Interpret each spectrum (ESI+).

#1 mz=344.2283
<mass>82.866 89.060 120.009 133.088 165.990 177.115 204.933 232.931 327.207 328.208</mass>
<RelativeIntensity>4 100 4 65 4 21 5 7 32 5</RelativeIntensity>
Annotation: Composition C14H34NO8+; not identified further. Confidence 1.00. tR 1.8 min.
Peak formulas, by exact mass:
- 89.060 C4H9O2+
- 177.115 C11H15NO+•

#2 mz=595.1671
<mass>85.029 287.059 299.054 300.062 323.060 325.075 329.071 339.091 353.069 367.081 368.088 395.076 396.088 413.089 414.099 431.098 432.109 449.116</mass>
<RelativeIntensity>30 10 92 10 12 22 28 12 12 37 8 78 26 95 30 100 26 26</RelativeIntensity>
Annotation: Tentative: 2''-O-alpha-L-rhamnosylisoorietin (C27H30O15, [M+H]+), CC1OC(OC2C(c3c(O)cc4oc(-c5ccc(O)c(O)c5)cc(=O)c4c3O)OC(CO)C(O)C2O)C(O)C(O)C1O, or a close isomer. tR 2.7 min.
Peak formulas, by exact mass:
- 85.029 C4H5O2+
- 287.059 C8H15O11+
- 299.054 C16H11O6+
- 325.075 C11H17O11+
- 329.071 C10H17O12+
- 339.091 C12H19O11+
- 367.081 C20H15O7+
- 396.088 C14H20O13+•
- 414.099 C14H22O14+•
- 431.098 C21H19O10+ loss of C6H12O5

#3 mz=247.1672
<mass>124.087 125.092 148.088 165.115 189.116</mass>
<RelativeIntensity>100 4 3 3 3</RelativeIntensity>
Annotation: Composition C12H19N6+; not identified further. Confidence 0.97. tR 3.7 min.
Peak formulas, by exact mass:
- 124.087 C6H10N3+ loss of C6H9N3

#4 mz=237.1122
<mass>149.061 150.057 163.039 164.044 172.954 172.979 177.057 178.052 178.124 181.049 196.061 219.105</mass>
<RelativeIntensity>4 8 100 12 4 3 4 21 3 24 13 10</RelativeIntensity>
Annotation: C13H17O4+; most likely C13H16O4 as [M+H]+. No structure assigned. Confidence 0.96. tR 4.1 min.
Peak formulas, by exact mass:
- 163.039 C9H7O3+ loss of C4H10O
- 181.049 C9H9O4+ loss of C4H8
Structure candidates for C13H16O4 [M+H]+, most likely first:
- butyl (E)-3-(3,4-dihydroxyphenyl)prop-2-enoate, CCCCOC(=O)C=Cc1ccc(O)c(O)c1, p=0.16
- tert-butyl (E)-3-(3,4-dihydroxyphenyl)prop-2-enoate, CC(C)(C)OC(=O)C=Cc1ccc(O)c(O)c1, p=0.07
- 2-methylpropyl 3-(3,4-dihydroxyphenyl)prop-2-enoate, CC(C)COC(=O)C=Cc1ccc(O)c(O)c1, p=0.03
- not listed, p=0.74

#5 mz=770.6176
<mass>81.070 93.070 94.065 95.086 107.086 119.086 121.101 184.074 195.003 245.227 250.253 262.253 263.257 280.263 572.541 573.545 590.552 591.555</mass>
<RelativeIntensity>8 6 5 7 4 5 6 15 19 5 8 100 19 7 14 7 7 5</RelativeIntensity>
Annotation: C44H84NO9+; most likely C44H83NO9 as [M+H]+. No structure assigned. Confidence 0.96. tR 5.2 min.
Peak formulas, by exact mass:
- 81.070 C6H9+
- 93.070 C7H9+
- 94.065 C6H8N+
- 95.086 C7H11+
- 107.086 C8H11+
- 119.086 C9H11+
- 121.101 C9H13+
- 184.074 C9H12O4+•
- 245.227 C18H29+
- 250.253 C17H32N+
- 262.253 C18H32N+
- 280.263 C18H34NO+
- 572.541 C38H70NO2+ loss of C6H14O7
- 573.545 C35H73O5+ loss of C9H11NO4
- 590.552 C38H72NO3+ loss of C6H12O6

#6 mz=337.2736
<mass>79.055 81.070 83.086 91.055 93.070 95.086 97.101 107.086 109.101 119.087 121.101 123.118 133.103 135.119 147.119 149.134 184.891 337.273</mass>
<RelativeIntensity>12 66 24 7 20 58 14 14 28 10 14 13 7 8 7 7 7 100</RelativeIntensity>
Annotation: Composition C21H37O3+; not identified further. Possibly formed in the source. Confidence 1.00. tR 5.3 min.
Peak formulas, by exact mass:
- 79.055 C6H7+
- 81.070 C6H9+
- 83.086 C6H11+
- 91.055 C7H7+
- 93.070 C7H9+
- 95.086 C7H11+
- 97.101 C7H13+
- 107.086 C8H11+
- 109.101 C8H13+
- 121.101 C9H13+
- 337.273 C21H37O3+ (precursor)

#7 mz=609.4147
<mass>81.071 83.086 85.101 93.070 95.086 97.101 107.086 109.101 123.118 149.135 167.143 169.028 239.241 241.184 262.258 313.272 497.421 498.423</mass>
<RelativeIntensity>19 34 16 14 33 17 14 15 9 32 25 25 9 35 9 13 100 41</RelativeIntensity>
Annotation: C31H62O9P+; most likely C31H61O9P as [M+H]+. No structure assigned. Confidence 0.91. tR 5.3 min.
Peak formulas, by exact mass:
- 81.071 C6H9+
- 83.086 C6H11+
- 85.101 C6H13+
- 93.070 C7H9+
- 95.086 C7H11+
- 97.101 C7H13+
- 107.086 C8H11+
- 109.101 C8H13+
- 167.143 C11H19O+
- 313.272 C19H37O3+
- 497.421 C30H57O5+ loss of CH5O4P
Structure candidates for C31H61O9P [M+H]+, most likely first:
- CCCCCCCCCCCCCCCC(=O)OCC(COP(=O)(O)OC)OC(=O)CCCCCCCCCCO (in silico), p=0.16
- CCCCCCCCCCCCCCCC(=O)OC(COC(=O)CCCCCCCCCCO)COP(=O)(O)OC (in silico), p=0.03
- not listed, p=0.81

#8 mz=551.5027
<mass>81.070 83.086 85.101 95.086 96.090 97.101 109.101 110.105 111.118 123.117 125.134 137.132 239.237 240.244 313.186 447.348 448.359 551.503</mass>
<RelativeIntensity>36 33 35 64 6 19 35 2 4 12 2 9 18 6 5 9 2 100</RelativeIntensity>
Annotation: Composition C35H67O4+; not identified further. Class: Glycerolipids. Confidence 0.96. tR 5.4 min.
Peak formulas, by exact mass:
- 81.070 C6H9+
- 83.086 C6H11+
- 85.101 C6H13+
- 95.086 C7H11+
- 97.101 C7H13+
- 109.101 C8H13+
- 123.117 C9H15+
- 137.132 C10H17+
- 239.237 C16H31O+
- 551.503 C35H67O4+ (precursor)

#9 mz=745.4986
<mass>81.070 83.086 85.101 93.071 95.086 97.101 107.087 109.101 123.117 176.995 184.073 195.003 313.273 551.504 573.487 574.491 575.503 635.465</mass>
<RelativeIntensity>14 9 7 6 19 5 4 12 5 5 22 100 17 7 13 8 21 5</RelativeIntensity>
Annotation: C38H75NaO10P+; most likely C38H75O10P as [M+Na]+. No structure assigned. Confidence 0.99. tR 5.5 min.
Peak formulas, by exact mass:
- 81.070 C6H9+
- 83.086 C6H11+
- 85.101 C6H13+
- 93.071 C7H9+
- 95.086 C7H11+
- 97.101 C7H13+
- 109.101 C8H13+
- 123.117 C9H15+
- 184.073 C9H12O4+•
- 195.003 C3H9NaO6P+
- 313.273 C19H37O3+

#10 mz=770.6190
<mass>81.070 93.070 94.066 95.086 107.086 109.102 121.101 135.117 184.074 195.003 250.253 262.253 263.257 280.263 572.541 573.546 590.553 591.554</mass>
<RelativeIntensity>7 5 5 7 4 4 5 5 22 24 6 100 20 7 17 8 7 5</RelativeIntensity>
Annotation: C44H84NO9+; most likely C44H83NO9 as [M+H]+. No structure assigned. Confidence 0.95. tR 5.6 min.
Peak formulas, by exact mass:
- 81.070 C6H9+
- 93.070 C7H9+
- 95.086 C7H11+
- 107.086 C8H11+
- 109.102 C8H13+
- 121.101 C9H13+
- 135.117 C10H15+
- 184.074 C9H12O4+•
- 250.253 C17H32N+
- 262.253 C18H32N+
- 280.263 C18H34NO+
- 572.541 C38H70NO2+ loss of C6H14O7
- 590.553 C38H72NO3+ loss of C6H12O6

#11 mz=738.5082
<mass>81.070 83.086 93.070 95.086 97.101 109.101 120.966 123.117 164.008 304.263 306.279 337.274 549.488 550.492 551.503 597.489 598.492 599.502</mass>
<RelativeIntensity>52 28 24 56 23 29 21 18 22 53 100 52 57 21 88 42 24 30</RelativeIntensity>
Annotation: phosphatidylethanolamine; PE 36:5; C41H72NO8P; [M+H]+. Sum composition; the individual chains are not resolved. tR 5.6 min.
Peak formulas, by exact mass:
- 81.070 C6H9+
- 83.086 C6H11+
- 93.070 C7H9+
- 95.086 C7H11+
- 97.101 C7H13+
- 109.101 C8H13+
- 123.117 C9H15+
- 304.263 C20H34NO+
- 306.279 C20H36NO+
- 337.274 C21H37O3+
- 549.488 C35H65O4+ loss of C6H8NO4P
- 551.503 C35H67O4+ loss of C6H6NO4P
- 597.489 C39H65O4+ loss of C2H8NO4P
- 598.492 C39H66O4+•
- 599.502 C39H67O4+ loss of C2H6NO4P

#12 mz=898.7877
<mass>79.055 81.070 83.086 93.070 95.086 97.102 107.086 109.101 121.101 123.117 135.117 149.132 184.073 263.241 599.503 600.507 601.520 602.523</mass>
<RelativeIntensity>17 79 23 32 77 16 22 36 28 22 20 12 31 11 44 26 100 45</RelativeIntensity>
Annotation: Level 3: TG 54:5 | C57H100O6 | [M+NH4]+. tR 5.7 min.
Peak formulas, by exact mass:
- 79.055 C6H7+
- 81.070 C6H9+
- 83.086 C6H11+
- 93.070 C7H9+
- 95.086 C7H11+
- 107.086 C8H11+
- 109.101 C8H13+
- 121.101 C9H13+
- 123.117 C9H15+
- 135.117 C10H15+
- 149.132 C11H17+
- 599.503 C39H67O4+
- 601.520 C39H69O4+

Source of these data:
Source: Zea mays with Bacillus subtilis
MS platform: Q-Exactive
Preparation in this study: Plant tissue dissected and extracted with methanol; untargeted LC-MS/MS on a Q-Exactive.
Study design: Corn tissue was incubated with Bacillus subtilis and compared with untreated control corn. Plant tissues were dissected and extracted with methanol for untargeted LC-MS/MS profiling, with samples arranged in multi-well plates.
Treatment: Bacillus subtilis inoculation
Material: corn plant tissue
Extract: methanol
Study: Corn-Bacillus Interaction V
